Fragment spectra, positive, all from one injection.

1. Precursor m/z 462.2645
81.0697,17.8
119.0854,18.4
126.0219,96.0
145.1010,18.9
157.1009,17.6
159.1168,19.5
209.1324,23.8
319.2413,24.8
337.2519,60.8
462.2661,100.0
Level 3: related to the [M+H-2H2O]+ ion of (((7a,12b)-7,12-dihydroxy-24-oxocholan-24-yl)amino)ethanesulfonic acid, CC(CCC(=O)NCCS(=O)(=O)O)C1CCC2C3C(O)CC4CCCCC4(C)C3CC(O)C12C, with -H2 (-2.0157 Da). 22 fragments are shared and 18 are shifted. That gives C26H40NO4S+. The link is tentative. RT = 290 s.
Assigned peaks: 462.2661 = precursor; 337.2519 = C24H33O+; 319.2413 = C24H31+; 209.1324 = C16H17+; 159.1168 = C12H15+; 157.1009 = C12H13+; 145.1010 = C11H13+; 126.0219 = C2H8NO3S+; 119.0854 = C9H11+; 81.0697 = C6H9+

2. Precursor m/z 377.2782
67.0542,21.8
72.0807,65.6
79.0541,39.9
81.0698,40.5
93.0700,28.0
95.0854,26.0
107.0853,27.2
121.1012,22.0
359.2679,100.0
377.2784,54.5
Ion C22H37N2O3+, likely [M+H]+ of C22H36N2O3; structure open. (p = 0.88). RT = 321 s.
Assigned peaks: 377.2784 = precursor; 359.2679 = C22H35N2O2+; 121.1012 = C9H13+; 107.0853 = C8H11+; 95.0854 = C7H11+; 93.0700 = C7H9+; 81.0698 = C6H9+; 79.0541 = C6H7+; 72.0807 = C4H10N+; 67.0542 = C5H7+

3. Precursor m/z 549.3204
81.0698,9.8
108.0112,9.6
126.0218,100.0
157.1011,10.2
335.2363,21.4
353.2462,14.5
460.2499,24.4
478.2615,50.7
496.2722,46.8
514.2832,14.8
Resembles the [M+NH4]+ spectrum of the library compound (CC(CCC(=O)O)C1CCC2C3C(O)CC4CC(NCCS(=O)(=O)O)CCC4(C)C3CC(O)C12C, m/z 533.3255); the precursor differs by +O. (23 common, 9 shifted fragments) Ion C26H49N2O8S+, neutral C26H45NO8S. Treat the relationship as a lead only. RT = 284 s.
Assigned peaks: 514.2832 = C26H44NO7S+; 496.2722 = C26H42NO6S+; 478.2615 = C26H40NO5S+; 460.2499 = C26H38NO4S+; 157.1011 = C12H13+; 126.0218 = C2H8NO3S+; 108.0112 = C2H6NO2S+; 81.0698 = C6H9+

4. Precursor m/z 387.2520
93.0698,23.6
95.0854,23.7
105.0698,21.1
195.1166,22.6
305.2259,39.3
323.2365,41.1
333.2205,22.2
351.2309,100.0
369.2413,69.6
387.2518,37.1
Ion formula C24H35O4+; adduct and structure open. Class: Steroids and steroid derivatives. (p = 1.00). RT = 328 s.
Assigned peaks: 387.2518 = precursor; 369.2413 = C24H33O3+; 351.2309 = C24H31O2+; 333.2205 = C24H29O+; 323.2365 = C23H31O+; 305.2259 = C23H29+; 195.1166 = C15H15+; 105.0698 = C8H9+; 95.0854 = C7H11+; 93.0698 = C7H9+

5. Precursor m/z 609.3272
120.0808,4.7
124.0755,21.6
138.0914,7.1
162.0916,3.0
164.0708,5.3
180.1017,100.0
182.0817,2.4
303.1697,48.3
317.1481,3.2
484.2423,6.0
Ion C33H45N4O7+, likely [M+H]+ of C33H44N4O7; structure open. Class: Tetrapyrroles and derivatives. (p = 0.95). RT = 316 s.
Candidates for C33H44N4O7 [M+H]+, with the chance of each: CCC1=C(C)C(Cc2[nH]c(Cc3[nH]c(CC4NC(=O)C(C)=C4CCO)c(C)c3CCC(=O)O)c(CCC(=O)O)c2C)NC1=O (0.30); CC=C1C(=O)NC(Cc2[nH]c(Cc3[nH]c(=CC4NC(=O)C(C)C4CC)c(=CO)c3CCC(=O)O)c(CCC(=O)O)c2C)C1C (0.05); other (0.65)
Assigned peaks: 484.2423 = C26H34N3O6+; 303.1697 = C17H23N2O3+; 180.1017 = C10H14NO2+; 164.0708 = C9H10NO2+; 138.0914 = C8H12NO+; 124.0755 = C7H10NO+; 120.0808 = C8H10N+

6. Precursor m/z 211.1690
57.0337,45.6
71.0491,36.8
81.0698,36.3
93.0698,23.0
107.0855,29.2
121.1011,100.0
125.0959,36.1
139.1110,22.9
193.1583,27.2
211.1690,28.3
Ion C13H23O2+, likely [M+H]+ of C13H22O2; structure open. (p = 0.87). RT = 304 s.
Assigned peaks: 211.1690 = precursor; 193.1583 = C13H21O+; 139.1110 = C9H15O+; 125.0959 = C8H13O+; 121.1011 = C9H13+; 107.0855 = C8H11+; 93.0698 = C7H9+; 81.0698 = C6H9+; 71.0491 = C4H7O+; 57.0337 = C3H5O+

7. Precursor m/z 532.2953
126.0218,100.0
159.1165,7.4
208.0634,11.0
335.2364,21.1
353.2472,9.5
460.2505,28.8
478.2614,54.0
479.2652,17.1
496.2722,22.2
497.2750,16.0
Ion C26H46NO8S+, likely [M+H]+ of C26H45NO8S; structure open. Class: Steroids and steroid derivatives. (p = 0.97). RT = 303 s.
Candidates for C26H45NO8S [M+H]+, with the chance of each: CC(CCC(=O)NCCS(=O)(=O)O)C1CCC2C3C(O)CC4C(O)C(O)CCC4(C)C3CC(O)C12C (0.09); CC(CCC(=O)NCCS(=O)(=O)O)C1CCC2(O)C3C(O)CC4CC(O)CC(O)C4(C)C3CCC12C (0.05); CC(CC(O)C(=O)NCCS(=O)(=O)O)C1CC(O)C2C3C(O)CC4CC(O)CCC4(C)C3CCC12C (0.05); CC(CCC(=O)NCCS(=O)(=O)O)C1CCC2C3C(O)C(O)C4CC(O)CCC4(C)C3CC(O)C12C (in silico) (0.03); other (0.78)
Assigned peaks: 496.2722 = C26H42NO6S+; 478.2614 = C26H40NO5S+; 460.2505 = C26H38NO4S+; 353.2472 = C24H33O2+; 335.2364 = C24H31O+; 208.0634 = C7H14NO4S+; 159.1165 = C12H15+; 126.0218 = C2H8NO3S+

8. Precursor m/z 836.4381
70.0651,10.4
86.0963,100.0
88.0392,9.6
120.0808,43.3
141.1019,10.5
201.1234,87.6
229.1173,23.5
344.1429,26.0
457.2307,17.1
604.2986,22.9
Ion C39H62N7O13+, likely [M+H]+ of C39H61N7O13; structure open. Class: Polypeptides. (p = 0.95). RT = 303 s.
Assigned peaks: 344.1429 = C26H18N+; 229.1173 = C10H17N2O4+; 201.1234 = C9H17N2O3+; 141.1019 = C7H13N2O+; 120.0808 = C8H10N+; 88.0392 = C3H6NO2+; 86.0963 = C5H12N+; 70.0651 = C4H8N+

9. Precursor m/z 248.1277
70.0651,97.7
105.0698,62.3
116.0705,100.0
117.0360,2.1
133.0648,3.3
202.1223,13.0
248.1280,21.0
Level 2: C14H17NO3 | [M+H]+ | O=C(O)C1CCCN1C(=O)CCc1ccccc1 Stereochemistry is not determined. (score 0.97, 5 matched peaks). RT = 303 s.
Assigned peaks: 248.1280 = precursor; 202.1223 = C13H16NO+; 133.0648 = C9H9O+; 116.0705 = C5H10NO2+; 105.0698 = C8H9+; 70.0651 = C4H8N+ pyrrolinium (proline/pyrrolidine immonium)

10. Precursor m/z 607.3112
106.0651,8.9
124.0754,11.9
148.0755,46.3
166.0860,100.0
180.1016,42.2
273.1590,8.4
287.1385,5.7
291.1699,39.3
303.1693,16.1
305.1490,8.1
Ion C33H43N4O7+, likely [M+H]+ of C33H42N4O7; structure open. Class: Tetrapyrroles and derivatives. (p = 0.95). RT = 331 s.
Assigned peaks: 305.1490 = C16H21N2O4+; 303.1693 = C17H23N2O3+; 291.1699 = C16H23N2O3+; 287.1385 = C16H19N2O3+; 273.1590 = C16H21N2O2+; 180.1016 = C10H14NO2+; 166.0860 = C9H12NO2+; 148.0755 = C9H10NO+; 124.0754 = C7H10NO+; 106.0651 = C7H8N+

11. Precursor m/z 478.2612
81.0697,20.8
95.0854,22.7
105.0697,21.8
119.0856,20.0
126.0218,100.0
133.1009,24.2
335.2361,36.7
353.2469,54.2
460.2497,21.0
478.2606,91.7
Ion formula C26H40NO5S+; adduct and structure open. Class: Steroids and steroid derivatives. (p = 0.99). RT = 309 s.
Assigned peaks: 478.2606 = precursor; 460.2497 = C26H38NO4S+; 353.2469 = C24H33O2+; 335.2361 = C24H31O+; 133.1009 = C10H13+; 126.0218 = C2H8NO3S+; 119.0856 = C9H11+; 105.0697 = C8H9+; 95.0854 = C7H11+; 81.0697 = C6H9+

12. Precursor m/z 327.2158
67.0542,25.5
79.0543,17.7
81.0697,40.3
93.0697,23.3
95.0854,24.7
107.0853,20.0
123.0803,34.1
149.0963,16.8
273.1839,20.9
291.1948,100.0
Ion formula C18H31O5+; adduct and structure open. (p = 1.00). RT = 295 s.
Assigned peaks: 291.1948 = C18H27O3+; 273.1839 = C18H25O2+; 149.0963 = C10H13O+; 123.0803 = C8H11O+; 107.0853 = C8H11+; 95.0854 = C7H11+; 93.0697 = C7H9+; 81.0697 = C6H9+; 79.0543 = C6H7+; 67.0542 = C5H7+

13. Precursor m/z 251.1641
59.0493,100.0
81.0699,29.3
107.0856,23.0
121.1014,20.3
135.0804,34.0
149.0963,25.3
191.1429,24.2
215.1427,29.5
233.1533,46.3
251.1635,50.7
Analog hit: 5-hydroxyculmorin | CC1(C)C(O)CCC2(C)C3C(O)CC2(C)C(O)C31 | [M+H-H2O]+ | delta +13.9793 | +O -H2. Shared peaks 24, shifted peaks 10. That gives C15H23O3+. The formula is firmer than the structure. RT = 283 s.
Assigned peaks: 251.1635 = precursor; 233.1533 = C15H21O2+; 215.1427 = C15H19O+; 191.1429 = C13H19O+; 149.0963 = C10H13O+; 135.0804 = C9H11O+; 121.1014 = C9H13+; 107.0856 = C8H11+; 81.0699 = C6H9+; 59.0493 = C3H7O+

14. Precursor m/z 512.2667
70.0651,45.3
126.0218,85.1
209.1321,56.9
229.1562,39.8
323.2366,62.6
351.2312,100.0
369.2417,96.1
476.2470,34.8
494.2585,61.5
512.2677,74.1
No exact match. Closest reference: (((3a,7a)-3,7-dihydroxy-12-oxo-24-oxocholan-24-yl)amino)ethanesulfonic acid, CC(CCC(=O)NCCS(=O)(=O)O)C1CCC2C3C(O)CC4CC(O)CCC4(C)C3CC(=O)C12C ([M+H-H2O]+ 496.2727), shifted by +15.9949 (+O). (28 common, 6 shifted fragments) Ion formula C26H42NO7S+. The scaffold is a hypothesis. RT = 290 s.
Assigned peaks: 512.2677 = precursor; 369.2417 = C24H33O3+; 351.2312 = C24H31O2+; 323.2366 = C23H31O+; 209.1321 = C16H17+; 126.0218 = C2H8NO3S+

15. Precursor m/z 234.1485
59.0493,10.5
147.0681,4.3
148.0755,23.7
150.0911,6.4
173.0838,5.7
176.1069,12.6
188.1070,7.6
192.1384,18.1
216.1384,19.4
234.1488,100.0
Ion formula C14H20NO2+; adduct and structure open. (p = 0.97). RT = 283 s.
Assigned peaks: 234.1488 = precursor; 216.1384 = C14H18NO+; 192.1384 = C12H18NO+; 188.1070 = C12H14NO+; 176.1069 = C11H14NO+; 173.0838 = C11H11NO+•; 150.0911 = C9H12NO+; 148.0755 = C9H10NO+; 147.0681 = C9H9NO+•; 59.0493 = C3H7O+

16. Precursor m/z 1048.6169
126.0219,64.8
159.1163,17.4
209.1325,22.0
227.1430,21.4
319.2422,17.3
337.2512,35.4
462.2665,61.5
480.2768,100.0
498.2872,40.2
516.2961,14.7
Ion formula C52H94N3O14S2+; adduct and structure open. Another ion of the same compound would help confirm this. (p = 0.95). RT = 323 s.
Assigned peaks: 227.1430 = C16H19O+; 159.1163 = C12H15+; 126.0219 = C2H8NO3S+

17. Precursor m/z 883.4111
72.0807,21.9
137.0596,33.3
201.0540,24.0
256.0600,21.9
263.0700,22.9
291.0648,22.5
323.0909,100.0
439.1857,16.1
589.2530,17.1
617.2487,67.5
Not annotated. RT = 299 s

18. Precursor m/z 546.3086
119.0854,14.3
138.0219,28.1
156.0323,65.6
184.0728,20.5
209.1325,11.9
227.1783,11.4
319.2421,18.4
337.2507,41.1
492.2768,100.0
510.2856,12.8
Ion C27H48NO8S+, likely [M+H]+ of C27H47NO8S; structure open. Class: Steroids and steroid derivatives. (p = 0.95). RT = 320 s.
Candidates for C27H47NO8S [M+H]+, with the chance of each: CC(CCC(=O)NC(CO)CS(=O)(=O)O)C1CCC2C3C(O)CC4CC(O)CCC4(C)C3CC(O)C12C (0.45); CC(CCC(=O)NCC(O)CS(=O)(=O)O)C1CCC2C3C(O)CC4CC(O)CCC4(C)C3CC(O)C12C (in silico) (0.07); other (0.48)
Assigned peaks: 510.2856 = C27H44NO6S+; 492.2768 = C27H42NO5S+; 337.2507 = C24H33O+; 319.2421 = C24H31+; 227.1783 = C17H23+; 209.1325 = C16H17+; 184.0728 = C9H12O4+•; 156.0323 = C3H10NO4S+; 138.0219 = C3H8NO3S+; 119.0854 = C9H11+

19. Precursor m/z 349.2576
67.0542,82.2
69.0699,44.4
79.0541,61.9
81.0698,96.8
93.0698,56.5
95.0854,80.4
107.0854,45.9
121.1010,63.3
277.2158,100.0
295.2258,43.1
Ion C18H37O6+, likely [M+H]+ of C18H36O6; structure open. Class: Fatty Acyls. (p = 0.99). RT = 288 s.
Candidates for C18H36O6 [M+H]+, with the chance of each: 9,10,12,13-Tetrahydroxyoctadecanoic acid, CCCCCC(O)C(O)CC(O)C(O)CCCCCCCC(=O)O (0.19); O=C(O)CCCCCCCC(O)CCC(O)C(O)CCCCCO (in silico) (0.05); other (0.76)
Assigned peaks: 295.2258 = C18H31O3+; 277.2158 = C18H29O2+; 121.1010 = C9H13+; 107.0854 = C8H11+; 95.0854 = C7H11+; 93.0698 = C7H9+; 81.0698 = C6H9+; 79.0541 = C6H7+; 69.0699 = C5H9+; 67.0542 = C5H7+

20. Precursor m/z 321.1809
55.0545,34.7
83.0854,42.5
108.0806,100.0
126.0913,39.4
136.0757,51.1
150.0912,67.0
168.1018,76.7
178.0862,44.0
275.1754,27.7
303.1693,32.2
Ion C17H25N2O4+, likely [M+H]+ of C17H24N2O4; structure open. (p = 0.88). RT = 290 s.
Assigned peaks: 303.1693 = C17H23N2O3+; 275.1754 = C16H23N2O2+; 178.0862 = C10H12NO2+; 168.1018 = C9H14NO2+; 150.0912 = C9H12NO+; 136.0757 = C8H10NO+; 126.0913 = C7H12NO+; 108.0806 = C7H10N+; 83.0854 = C6H11+; 55.0545 = C4H7+

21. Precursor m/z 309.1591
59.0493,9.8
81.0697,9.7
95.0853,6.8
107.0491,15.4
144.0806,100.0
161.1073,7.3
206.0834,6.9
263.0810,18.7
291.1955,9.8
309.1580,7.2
Ion C19H21N2O2+, likely [M+H]+ of C19H20N2O2; structure open. Class: Indoles and derivatives. (p = 0.96). RT = 313 s.
Candidates for C19H20N2O2 [M+H]+, with the chance of each: 3-(4-hydroxyphenyl)-N-[2-(1H-indol-3-yl)ethyl]propanamide, O=C(CCc1ccc(O)cc1)NCCc1c[nH]c2ccccc12 (in silico) (0.17); other (0.83)
Assigned peaks: 309.1580 = precursor; 161.1073 = C10H13N2+; 144.0806 = C10H10N+; 107.0491 = C7H7O+; 95.0853 = C7H11+; 81.0697 = C6H9+; 59.0493 = C3H7O+

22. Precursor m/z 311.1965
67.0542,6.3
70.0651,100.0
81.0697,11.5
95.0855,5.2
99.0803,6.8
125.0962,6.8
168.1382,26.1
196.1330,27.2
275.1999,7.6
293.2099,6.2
Ion C16H27N2O4+, likely [M+H]+ of C16H26N2O4; structure open. Class: Carboxylic acids and derivatives. (p = 0.98). RT = 294 s.
Candidates for C16H26N2O4 [M+H]+, with the chance of each: CCCCCC(=O)N1CCCC1C(=O)N1CCCC1C(=O)O (in silico) (0.16); other (0.84)
Assigned peaks: 196.1330 = C11H18NO2+; 168.1382 = C10H18NO+; 125.0962 = C8H13O+; 99.0803 = C6H11O+; 95.0855 = C7H11+; 81.0697 = C6H9+; 70.0651 = C4H8N+; 67.0542 = C5H7+

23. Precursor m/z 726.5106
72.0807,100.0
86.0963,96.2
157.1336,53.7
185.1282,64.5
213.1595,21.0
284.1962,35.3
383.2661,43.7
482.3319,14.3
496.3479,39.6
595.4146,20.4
Ion C36H68N7O8+, likely [M+H]+ of C36H67N7O8; structure open. Class: Carboxylic acids and derivatives. (p = 0.97). RT = 307 s.
Assigned peaks: 595.4146 = C30H55N6O6+; 496.3479 = C25H46N5O5+; 482.3319 = C24H44N5O5+; 284.1962 = C14H26N3O3+; 213.1595 = C11H21N2O2+; 185.1282 = C9H17N2O2+; 157.1336 = C8H17N2O+; 86.0963 = C5H12N+; 72.0807 = C4H10N+

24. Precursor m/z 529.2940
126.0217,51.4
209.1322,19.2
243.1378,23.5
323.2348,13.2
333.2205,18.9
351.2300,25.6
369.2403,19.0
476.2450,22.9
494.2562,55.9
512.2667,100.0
Ion C26H45N2O7S+, likely [M+NH4]+ of C26H41NO7S; structure open. Class: Steroids and steroid derivatives. (p = 0.91). RT = 301 s.
Assigned peaks: 512.2667 = C26H42NO7S+; 494.2562 = C26H40NO6S+; 476.2450 = C26H38NO5S+; 369.2403 = C16H37N2O5S+; 323.2348 = C15H35N2O3S+; 243.1378 = C16H19O2+; 126.0217 = C2H8NO3S+

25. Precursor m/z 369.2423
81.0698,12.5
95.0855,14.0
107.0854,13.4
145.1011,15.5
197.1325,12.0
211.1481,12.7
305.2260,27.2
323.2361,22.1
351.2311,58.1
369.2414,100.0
Ion formula C24H33O3+; adduct and structure open. Class: Steroids and steroid derivatives. (p = 1.00). RT = 328 s.
Assigned peaks: 369.2414 = precursor; 351.2311 = C24H31O2+; 323.2361 = C23H31O+; 305.2260 = C23H29+; 211.1481 = C16H19+; 197.1325 = C15H17+; 145.1011 = C11H13+; 107.0854 = C8H11+; 95.0855 = C7H11+; 81.0698 = C6H9+

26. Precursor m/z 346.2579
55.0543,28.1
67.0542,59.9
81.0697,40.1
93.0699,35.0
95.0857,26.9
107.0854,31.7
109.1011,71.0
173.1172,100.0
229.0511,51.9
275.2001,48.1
Ion C18H36NO5+, likely [M+NH4]+ of C18H32O5; structure open. Class: Fatty Acyls. (p = 0.97). RT = 322 s.
Assigned peaks: 275.2001 = C18H27O2+; 173.1172 = C9H17O3+; 109.1011 = C8H13+; 107.0854 = C8H11+; 95.0857 = C7H11+; 93.0699 = C7H9+; 81.0697 = C6H9+; 67.0542 = C5H7+; 55.0543 = C4H7+

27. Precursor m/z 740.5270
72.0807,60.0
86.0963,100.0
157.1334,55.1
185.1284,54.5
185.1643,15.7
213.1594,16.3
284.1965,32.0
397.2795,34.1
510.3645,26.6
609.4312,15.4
Ion C37H70N7O8+, likely [M+H]+ of C37H69N7O8; structure open. Class: Carboxylic acids and derivatives. (p = 0.97). RT = 313 s.
Assigned peaks: 609.4312 = C31H57N6O6+; 510.3645 = C26H48N5O5+; 284.1965 = C14H26N3O3+; 213.1594 = C11H21N2O2+; 185.1643 = C10H21N2O+; 185.1284 = C9H17N2O2+; 157.1334 = C8H17N2O+; 86.0963 = C5H12N+; 72.0807 = C4H10N+

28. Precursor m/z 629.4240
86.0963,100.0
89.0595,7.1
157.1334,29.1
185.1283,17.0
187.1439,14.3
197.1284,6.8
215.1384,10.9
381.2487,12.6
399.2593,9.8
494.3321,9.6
Ion C30H57N6O8+, likely [M+H]+ of C30H56N6O8; structure open. (p = 0.99). RT = 285 s.
Assigned peaks: 494.3321 = C25H44N5O5+; 399.2593 = C19H35N4O5+; 215.1384 = C10H19N2O3+; 197.1284 = C10H17N2O2+; 187.1439 = C9H19N2O2+; 185.1283 = C9H17N2O2+; 157.1334 = C8H17N2O+; 86.0963 = C5H12N+

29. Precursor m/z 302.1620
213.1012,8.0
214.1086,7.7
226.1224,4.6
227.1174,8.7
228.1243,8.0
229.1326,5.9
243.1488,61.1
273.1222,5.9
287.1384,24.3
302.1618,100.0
Not annotated. RT = 335 s

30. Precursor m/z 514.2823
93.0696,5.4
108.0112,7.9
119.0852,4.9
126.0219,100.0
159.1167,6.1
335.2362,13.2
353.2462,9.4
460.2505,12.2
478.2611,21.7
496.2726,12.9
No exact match. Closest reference: taurohyocholic acid, CC(CCC(=O)NCCS(=O)(=O)O)C1CCC2C3C(O)C(O)C4CC(O)CCC4(C)C3CCC12C ([M+H-H2O]+ 498.2884), shifted by +15.9949 (+O). (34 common, 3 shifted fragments) Ion formula C26H44NO7S+. Probably an extra oxygen (hydroxylated or oxidized form); the site is not known. The scaffold is a hypothesis. RT = 296 s.
Assigned peaks: 353.2462 = C24H33O2+; 335.2362 = C24H31O+; 159.1167 = C12H15+; 126.0219 = C2H8NO3S+; 119.0852 = C9H11+; 108.0112 = C2H6NO2S+; 93.0696 = C7H9+

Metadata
Species: Mus musculus
Mass spectrometer: Q Exactive
Extract: 70% methanol
Genotype: heterozygous Baat knockout
Material: feces
Data set: BAAT knockout mouse metabolome
Accession: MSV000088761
